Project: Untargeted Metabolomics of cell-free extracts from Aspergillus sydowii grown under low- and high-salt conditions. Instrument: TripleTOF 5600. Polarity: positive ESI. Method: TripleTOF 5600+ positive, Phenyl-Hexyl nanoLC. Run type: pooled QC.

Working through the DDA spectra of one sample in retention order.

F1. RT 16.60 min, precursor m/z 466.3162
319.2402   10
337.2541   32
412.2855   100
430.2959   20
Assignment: [M+H]+, C26H43NO6, CC(CCC(=O)NCC(=O)O)C1CCC2C3C(O)CC4CC(O)CCC4(C)C3CC(O)C12C, glycocholic acid [level 2].
Peak formulas, by exact mass: 319.2402 C24H31+ | 337.2541 C24H33O+ | 412.2855 C26H38NO3+ (3 H2O lost) | 430.2959 C26H40NO4+ (2 H2O lost)

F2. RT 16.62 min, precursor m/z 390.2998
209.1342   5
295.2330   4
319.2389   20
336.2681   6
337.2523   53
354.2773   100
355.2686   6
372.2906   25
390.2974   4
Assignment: The ion is C24H40NO3+. Class: Steroids and steroid derivatives.
Peak formulas, by exact mass: 209.1342 C16H17+ | 336.2681 C24H34N+ (3 H2O lost) | 337.2523 C24H33O+ (2 H2O + NH3 lost) | 354.2773 C24H36NO+ (2 H2O lost) | 372.2906 C24H38NO2+ (H2O lost) | 390.2974 precursor

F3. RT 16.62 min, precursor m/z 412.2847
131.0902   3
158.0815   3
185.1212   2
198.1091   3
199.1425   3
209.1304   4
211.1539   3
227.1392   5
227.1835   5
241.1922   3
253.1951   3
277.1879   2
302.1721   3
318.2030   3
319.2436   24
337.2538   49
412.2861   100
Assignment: The ion is C26H38NO3+. Possibly formed in the source.
Peak formulas, by exact mass: 158.0815 C7H12NO3+ | 253.1951 C19H25+ | 319.2436 C24H31+ (C2H7NO3 lost) | 337.2538 C24H33O+ (C2H5NO2 lost) | 412.2861 precursor

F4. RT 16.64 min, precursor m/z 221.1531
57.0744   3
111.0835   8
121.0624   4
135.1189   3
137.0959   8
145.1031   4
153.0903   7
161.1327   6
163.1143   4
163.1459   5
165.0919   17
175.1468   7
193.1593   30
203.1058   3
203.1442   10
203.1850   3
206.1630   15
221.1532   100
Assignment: C14H21O2+; most likely C14H20O2 as [M+H]+. No structure assigned.
Possible structures for C14H20O2 [M+H]+ (probability): 2,6-Di-tert-butyl-1,4-benzoquinone, CC(C)(C)C1=CC(=O)C=C(C(C)(C)C)C1=O 0.15 | 3,5-Di-tert-butyl-o-benzoquinone, CC(C)(C)C1=CC(=O)C(=O)C(C(C)(C)C)=C1 0.11 | CC(C)(C)C1=CC(=O)C(C(C)(C)C)=CC1=O 0.05 | something else 0.69
Peak formulas, by exact mass: 137.0959 C9H13O+ (C5H8O lost) | 145.1031 C11H13+ (C3H8O2 lost) | 153.0903 C9H13O2+ (C5H8 lost) | 161.1327 C12H17+ (C2H4O2 lost) | 165.0919 C10H13O2+ (C4H8 lost) | 175.1468 C13H19+ (CH2O2 lost) | 193.1593 C13H21O+ (CO lost) | 203.1442 C14H19O+ (H2O lost) | 221.1532 precursor

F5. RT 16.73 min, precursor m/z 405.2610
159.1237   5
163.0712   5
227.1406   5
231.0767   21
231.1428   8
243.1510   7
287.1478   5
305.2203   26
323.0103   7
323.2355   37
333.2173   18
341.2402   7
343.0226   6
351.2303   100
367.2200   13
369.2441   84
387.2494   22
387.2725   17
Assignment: C24H37O5+; most likely C24H36O5 as [M+H]+. No structure assigned. Class: Steroids and steroid derivatives.
Peak formulas, by exact mass: 323.2355 C23H31O+ (CH6O4 lost) | 351.2303 C24H31O2+ (3 H2O lost) | 369.2441 C24H33O3+ (2 H2O lost)

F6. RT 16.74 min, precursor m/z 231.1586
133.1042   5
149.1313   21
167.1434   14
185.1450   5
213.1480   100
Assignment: The ion is C12H23O4+. Another ion of the same compound would help confirm this.
Peak formulas, by exact mass: 149.1313 C11H17+ (CH6O4 lost) | 167.1434 C11H19O+ (CH2O2 + H2O lost) | 213.1480 C12H21O3+ (H2O lost)

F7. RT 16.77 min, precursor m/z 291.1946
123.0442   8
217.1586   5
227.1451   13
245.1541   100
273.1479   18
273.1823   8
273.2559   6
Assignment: The ion is C18H27O3+.
Peak formulas, by exact mass: 123.0442 C7H7O2+ | 217.1586 C15H21O+ (C3H6O2 lost) | 227.1451 C16H19O+ (C2H8O2 lost) | 245.1541 C16H21O2+ (C2H6O lost)

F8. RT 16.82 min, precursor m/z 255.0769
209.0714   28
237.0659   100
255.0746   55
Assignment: C14H11N2O3+; most likely C14H10N2O3 as [M+H]+. No structure assigned.
Possible structures for C14H10N2O3 [M+H]+ (probability): 6-(hydroxymethyl)phenazine-1-carboxylic acid, O=C(O)c1cccc2nc3c(CO)cccc3nc12 0.23 | something else 0.77
Peak formulas, by exact mass: 209.0714 C13H9N2O+ (CH2O2 lost) | 237.0659 C14H9N2O2+ (H2O lost) | 255.0746 precursor

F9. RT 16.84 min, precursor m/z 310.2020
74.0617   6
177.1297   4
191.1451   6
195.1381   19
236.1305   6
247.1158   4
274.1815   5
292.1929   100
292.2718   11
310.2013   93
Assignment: The ion is C17H28NO4+.
Peak formulas, by exact mass: 74.0617 C3H8NO+ | 177.1297 C12H17O+ | 191.1451 C13H19O+ | 195.1381 C12H19O2+ | 236.1305 C13H18NO3+ (C4H10O lost) | 274.1815 C17H24NO2+ (2 H2O lost) | 292.1929 C17H26NO3+ (H2O lost) | 310.2013 precursor

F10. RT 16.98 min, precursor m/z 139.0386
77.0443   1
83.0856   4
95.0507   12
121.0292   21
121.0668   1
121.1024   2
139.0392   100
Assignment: C7H7O3+; most likely C7H6O3 as [M+H]+. No structure assigned.
Possible structures for C7H6O3 [M+H]+ (probability): 4-Hydroxybenzoic acid, O=C(O)c1ccc(O)cc1 0.25 | 3-oxocyclohexa-1,4-diene-1-carboxylic acid, O=C1C=CCC(C(=O)O)=C1 0.12 | Salicylic acid, O=C(O)c1ccccc1O 0.09 | something else 0.54
Peak formulas, by exact mass: 95.0507 C6H7O+ (CO2 lost) | 121.0292 C7H5O2+ (H2O lost) | 139.0392 precursor

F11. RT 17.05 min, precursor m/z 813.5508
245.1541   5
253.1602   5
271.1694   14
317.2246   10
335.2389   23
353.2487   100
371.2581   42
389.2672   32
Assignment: The ion is C48H77O10+. Class: Steroids and steroid derivatives.
Peak formulas, by exact mass: 245.1541 C16H21O2+ | 253.1602 C18H21O+ | 271.1694 C18H23O2+ | 317.2246 C24H29+ | 335.2389 C24H31O+ | 353.2487 C24H33O2+ | 371.2581 C24H35O3+ | 389.2672 C24H37O4+

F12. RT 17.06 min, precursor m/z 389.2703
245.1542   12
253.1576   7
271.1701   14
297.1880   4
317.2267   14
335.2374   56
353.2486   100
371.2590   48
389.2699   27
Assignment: The ion is C24H37O4+.
Peak formulas, by exact mass: 245.1542 C16H21O2+ | 271.1701 C18H23O2+ | 317.2267 C24H29+ (H8O4 lost) | 335.2374 C24H31O+ (3 H2O lost) | 353.2486 C24H33O2+ (2 H2O lost) | 371.2590 C24H35O3+ (H2O lost) | 389.2699 precursor

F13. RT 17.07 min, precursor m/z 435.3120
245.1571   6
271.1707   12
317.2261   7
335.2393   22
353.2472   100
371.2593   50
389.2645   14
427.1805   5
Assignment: C26H43O5+; most likely C26H42O5 as [M+H]+. No structure assigned. Class: Steroids and steroid derivatives.
Possible structures for C26H42O5 [M+H]+ (probability): CCOC(=O)CCC(C)C1CCC2C3C(O)CC4CC(O)CCC4(C)C3CC(=O)C12C (in silico) 0.19 | something else 0.81
Peak formulas, by exact mass: 317.2261 C24H29+ | 335.2393 C24H31O+ | 353.2472 C24H33O2+ (C2H10O3 lost) | 371.2593 C24H35O3+ (C2H8O2 lost)

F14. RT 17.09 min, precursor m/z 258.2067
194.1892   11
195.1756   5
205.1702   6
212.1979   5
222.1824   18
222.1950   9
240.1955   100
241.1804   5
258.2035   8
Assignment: C14H28NO3+; most likely C14H27NO3 as [M+H]+. No structure assigned.
Peak formulas, by exact mass: 194.1892 C13H24N+ (CH2O2 + H2O lost) | 195.1756 C13H23O+ (CH5NO2 lost) | 240.1955 C14H26NO2+ (H2O lost) | 241.1804 C14H25O3+ (NH3 lost)

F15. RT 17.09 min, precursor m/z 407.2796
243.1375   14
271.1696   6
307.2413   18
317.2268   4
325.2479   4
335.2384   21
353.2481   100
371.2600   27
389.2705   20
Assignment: Formula C24H38O5, ion [M+H]+. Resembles 3-alpha-7-beta-12-keto (CC(CCC(=O)O)C1CCC2C3C(O)CC4CC(O)CCC4(C)C3CC(=O)C12C) but not peak for peak; possibly an isomer. The spectrum does not separate it from 7-Ketodeoxycholic acid (CC(CCC(=O)O)C1CCC2C3C(=O)CC4CC(O)CCC4(C)C3CC(O)C12C). (Steroids and steroid derivatives).
Peak formulas, by exact mass: 307.2413 C23H31+ | 317.2268 C24H29+ (H10O5 lost) | 335.2384 C24H31O+ (H8O4 lost) | 353.2481 C24H33O2+ (3 H2O lost) | 371.2600 C24H35O3+ (2 H2O lost) | 389.2705 C24H37O4+ (H2O lost)

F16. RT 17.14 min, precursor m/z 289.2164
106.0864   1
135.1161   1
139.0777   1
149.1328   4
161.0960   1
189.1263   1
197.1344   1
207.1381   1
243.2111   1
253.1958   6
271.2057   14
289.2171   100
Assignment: C19H29O2+; most likely C19H28O2 as [M+H]+. No structure assigned.
Possible structures for C19H28O2 [M+H]+ (probability): CC12CCCC1C1CCC3=CC(=O)C(O)CC3(C)C1CC2 0.11 | CC12CCCC1C1CCC3CCC(=O)C(=O)C3(C)C1CC2 0.04 | CC12CCC3C(CCC4CCCCC43C)C1CC(=O)C2=O 0.04 | something else 0.81
Peak formulas, by exact mass: 135.1161 C10H15+ | 149.1328 C11H17+ | 161.0960 C11H13O+ | 189.1263 C13H17O+ | 207.1381 C13H19O2+ (C6H10 lost) | 243.2111 C18H27+ (CH2O2 lost) | 253.1958 C19H25+ (2 H2O lost) | 271.2057 C19H27O+ (H2O lost) | 289.2171 precursor

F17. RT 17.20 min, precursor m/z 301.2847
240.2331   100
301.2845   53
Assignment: C17H37N2O2+; most likely C17H36N2O2 as [M+H]+. No structure assigned.
Possible structures for C17H36N2O2 [M+H]+ (probability): lauramidopropyl dimethylamine oxide, CCCCCCCCCCCC(=O)NCCC[N+](C)(C)[O-] 0.30 | N-[3-(2-hydroxyethylamino)propyl]dodecanamide, CCCCCCCCCCCC(=O)NCCCNCCO 0.04 | N-[2-(2-hydroxyethylamino)ethyl]tridecanamide, CCCCCCCCCCCCC(=O)NCCNCCO 0.04 | something else 0.62
Peak formulas, by exact mass: 240.2331 C15H30NO+ (C2H7NO lost) | 301.2845 precursor

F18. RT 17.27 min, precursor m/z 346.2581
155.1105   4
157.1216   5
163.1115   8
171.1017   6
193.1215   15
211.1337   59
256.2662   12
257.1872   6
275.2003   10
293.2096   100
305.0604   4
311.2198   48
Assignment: C18H36NO5+; most likely C18H32O5 as [M+NH4]+. No structure assigned.
Peak formulas, by exact mass: 157.1216 C9H17O2+ | 163.1115 C11H15O+ | 171.1017 C9H15O3+ | 256.2662 C16H34NO+ (C2H2O4 lost) | 275.2003 C18H27O2+ (H9NO3 lost) | 293.2096 C18H29O3+ (2 H2O + NH3 lost) | 311.2198 C18H31O4+ (H2O + NH3 lost)

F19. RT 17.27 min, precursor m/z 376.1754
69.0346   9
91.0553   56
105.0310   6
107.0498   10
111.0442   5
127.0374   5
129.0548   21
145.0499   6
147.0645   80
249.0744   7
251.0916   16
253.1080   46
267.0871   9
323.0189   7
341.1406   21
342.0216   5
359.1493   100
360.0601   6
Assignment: C20H26NO6+; most likely C20H22O6 as [M+NH4]+. No structure assigned.
Possible structures for C20H22O6 [M+NH4]+ (probability): OCC(O)C1OC(c2ccccc2)OC2COC(c3ccccc3)OC21 0.16 | OCC1OC(c2ccccc2)OC2COC(c3ccccc3)OC2C1O 0.06 | OCC1OC(c2ccccc2)OCC2OC(c3ccccc3)OC2C1O 0.05 | OC1COC(c2ccccc2)OCC2OC(c3ccccc3)OC2C1O 0.05 | OCC1OC(c2ccccc2)OC2C(CO)OC(c3ccccc3)OC12 0.04 | something else 0.64
Peak formulas, by exact mass: 69.0346 C4H5O+ | 91.0553 C7H7+ | 107.0498 C7H7O+ | 111.0442 C6H7O2+ | 129.0548 C6H9O3+ | 145.0499 C6H9O4+ | 147.0645 C6H11O4+ | 249.0744 C13H13O5+ | 251.0916 C13H15O5+ | 253.1080 C13H17O5+ | 267.0871 C13H15O6+ | 341.1406 C20H21O5+ (H2O + NH3 lost) | 359.1493 C20H23O6+ (NH3 lost)

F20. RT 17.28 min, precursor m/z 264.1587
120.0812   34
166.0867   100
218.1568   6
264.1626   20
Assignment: C15H21NO3, seen as [M+H]+. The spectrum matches Phe-C6:0, CCCCCC(=O)NC(Cc1ccccc1)C(=O)O (MSI level 2).
Peak formulas, by exact mass: 120.0812 C8H10N+ phenylalanine immonium | 166.0867 C9H12NO2+ (C6H10O lost) | 218.1568 C14H20NO+ (CH2O2 lost) | 264.1626 precursor

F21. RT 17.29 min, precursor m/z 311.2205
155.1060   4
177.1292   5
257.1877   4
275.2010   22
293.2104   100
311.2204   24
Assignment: The ion is C18H31O4+.
Peak formulas, by exact mass: 155.1060 C9H15O2+ | 177.1292 C12H17O+ | 275.2010 C18H27O2+ (2 H2O lost) | 293.2104 C18H29O3+ (H2O lost) | 311.2204 precursor

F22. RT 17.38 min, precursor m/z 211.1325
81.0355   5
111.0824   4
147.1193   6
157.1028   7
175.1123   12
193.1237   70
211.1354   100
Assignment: The ion is C12H19O3+.
Peak formulas, by exact mass: 111.0824 C7H11O+ | 157.1028 C12H13+ (3 H2O lost) | 175.1123 C12H15O+ (2 H2O lost) | 193.1237 C12H17O2+ (H2O lost) | 211.1354 precursor

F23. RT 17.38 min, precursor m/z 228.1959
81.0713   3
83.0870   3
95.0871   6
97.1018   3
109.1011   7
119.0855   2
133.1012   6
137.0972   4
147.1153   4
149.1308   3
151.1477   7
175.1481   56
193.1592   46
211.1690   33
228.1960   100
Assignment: The ion is C13H26NO2+. Class: Fatty Acyls.
Peak formulas, by exact mass: 81.0713 C6H9+ | 83.0870 C6H11+ | 95.0871 C7H11+ | 97.1018 C7H13+ | 109.1011 C8H13+ | 119.0855 C9H11+ | 133.1012 C10H13+ (C3H13NO2 lost) | 151.1477 C11H19+ (C2H7NO2 lost) | 175.1481 C13H19+ (2 H2O + NH3 lost) | 193.1592 C13H21O+ (H2O + NH3 lost) | 211.1690 C13H23O2+ (NH3 lost) | 228.1960 precursor

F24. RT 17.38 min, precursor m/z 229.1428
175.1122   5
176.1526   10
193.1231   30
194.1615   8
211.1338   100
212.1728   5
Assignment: Best ion formula, uncertain: C12H21O4+.
Peak formulas, by exact mass: 175.1122 C12H15O+ (3 H2O lost) | 193.1231 C12H17O2+ (2 H2O lost) | 211.1338 C12H19O3+ (H2O lost)

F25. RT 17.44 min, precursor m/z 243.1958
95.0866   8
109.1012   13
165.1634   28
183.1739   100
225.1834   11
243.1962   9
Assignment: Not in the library, but it fragments like FA 12:1;O offset by +28.0313 = +C2H4. (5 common, 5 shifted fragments) Likely C14H26O3, observed as [M+H]+. Treat the relationship as a lead only.
Peak formulas, by exact mass: 95.0866 C7H11+ | 109.1012 C8H13+ | 165.1634 C12H21+ (C2H6O3 lost) | 183.1739 C12H23O+ (C2H4O2 lost) | 225.1834 C14H25O2+ (H2O lost) | 243.1962 precursor

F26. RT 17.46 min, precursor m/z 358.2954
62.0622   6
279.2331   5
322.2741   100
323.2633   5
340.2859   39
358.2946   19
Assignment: The ion is C20H40NO4+.
Peak formulas, by exact mass: 279.2331 C18H31O2+ (C2H9NO2 lost) | 322.2741 C20H36NO2+ (2 H2O lost) | 340.2859 C20H38NO3+ (H2O lost) | 358.2946 precursor

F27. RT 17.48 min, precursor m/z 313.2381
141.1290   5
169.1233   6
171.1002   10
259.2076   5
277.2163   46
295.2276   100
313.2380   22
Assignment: Best ion formula, uncertain: C18H33O4+. Another ion of the same compound would help confirm this.
Peak formulas, by exact mass: 141.1290 C9H17O+ | 169.1233 C10H17O2+ | 259.2076 C18H27O+ (3 H2O lost) | 277.2163 C18H29O2+ (2 H2O lost) | 295.2276 C18H31O3+ (H2O lost) | 313.2380 precursor

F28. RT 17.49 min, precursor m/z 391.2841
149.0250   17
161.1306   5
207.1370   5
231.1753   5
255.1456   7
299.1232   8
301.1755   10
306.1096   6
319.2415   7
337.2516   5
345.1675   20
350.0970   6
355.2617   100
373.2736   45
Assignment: The ion is C24H39O4+. Class: Steroids and steroid derivatives.
Peak formulas, by exact mass: 149.0250 C8H5O3+ | 207.1370 C13H19O2+ | 231.1753 C16H23O+ | 319.2415 C24H31+ (H8O4 lost) | 337.2516 C24H33O+ (3 H2O lost) | 355.2617 C24H35O2+ (2 H2O lost) | 373.2736 C24H37O3+ (H2O lost)

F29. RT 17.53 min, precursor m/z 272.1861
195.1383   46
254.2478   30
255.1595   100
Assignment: C14H26NO4+; most likely C14H22O4 as [M+NH4]+. No structure assigned.
Peak formulas, by exact mass: 195.1383 C12H19O2+ (C2H7NO2 lost) | 255.1595 C14H23O4+ (NH3 lost)
